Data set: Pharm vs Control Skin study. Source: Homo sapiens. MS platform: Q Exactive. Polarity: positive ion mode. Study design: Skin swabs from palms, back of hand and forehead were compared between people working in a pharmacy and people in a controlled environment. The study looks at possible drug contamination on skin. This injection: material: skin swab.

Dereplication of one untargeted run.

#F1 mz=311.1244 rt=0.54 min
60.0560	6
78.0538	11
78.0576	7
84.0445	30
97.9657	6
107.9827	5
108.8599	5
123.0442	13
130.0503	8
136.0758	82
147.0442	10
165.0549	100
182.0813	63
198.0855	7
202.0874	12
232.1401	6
[M+H]+, C14H18N2O6, NC(CCC(=O)NC(Cc1ccc(O)cc1)C(=O)O)C(=O)O, Glutamyltyrosine [level 2]. Compound class: Organic acids and derivatives / Carboxylic acids and derivatives.
Annotated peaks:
- 84.0445 = C4H6NO+
- 123.0442 = C7H7O2+
- 130.0503 = C5H8NO3+ from *C(=O)CCC(N)C(=O)O
- 136.0758 = C8H10NO+ tyrosine immonium
- 147.0442 = C9H7O2+
- 165.0549 = C9H9O3+ from *C(Cc1ccc(O)cc1)C(=O)O
- 182.0813 = C9H12NO3+ from *NC(Cc1ccc(O)cc1)C(=O)O
- 202.0874 = C12H12NO2+

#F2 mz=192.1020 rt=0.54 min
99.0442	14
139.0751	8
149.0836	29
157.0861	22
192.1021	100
The ion is C11H14NO2+.
Annotated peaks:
- 99.0442 = C5H7O2+ (C6H7N lost)
- 139.0751 = C8H11O2+ (C3H3N lost)
- 149.0836 = C9H11NO+•
- 192.1021 = precursor

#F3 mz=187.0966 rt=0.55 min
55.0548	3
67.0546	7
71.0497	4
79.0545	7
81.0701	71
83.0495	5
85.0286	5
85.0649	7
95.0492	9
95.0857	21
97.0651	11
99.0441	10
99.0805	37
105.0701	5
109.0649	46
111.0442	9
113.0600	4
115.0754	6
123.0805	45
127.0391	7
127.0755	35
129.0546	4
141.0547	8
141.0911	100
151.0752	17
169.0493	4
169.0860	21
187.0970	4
The ion is C9H15O4+.
Annotated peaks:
- 67.0546 = C5H7+
- 71.0497 = C4H7O+
- 79.0545 = C6H7+
- 81.0701 = C6H9+
- 83.0495 = C5H7O+
- 85.0286 = C4H5O2+
- 85.0649 = C5H9O+
- 95.0492 = C6H7O+ (C3H8O3 lost)
- 95.0857 = C7H11+ (C2H4O4 lost)
- 97.0651 = C6H9O+ (C3H6O3 lost)
- 99.0441 = C5H7O2+ (C4H8O2 lost)
- 99.0805 = C6H11O+ (C3H4O3 lost)
- 105.0701 = C8H9+ (CH6O4 lost)
- 109.0649 = C7H9O+ (C2H6O3 lost)
- 111.0442 = C6H7O2+ (C3H8O2 lost)
- 115.0754 = C6H11O2+ (C3H4O2 lost)
- 127.0391 = C6H7O3+ (C3H8O lost)
- 127.0755 = C7H11O2+ (C2H4O2 lost)
- 141.0547 = C7H9O3+ (C2H6O lost)
- 141.0911 = C8H13O2+ (CH2O2 lost)
- 151.0752 = C9H11O2+ (2 H2O lost)
- 169.0860 = C9H13O3+ (H2O lost)
- 187.0970 = precursor
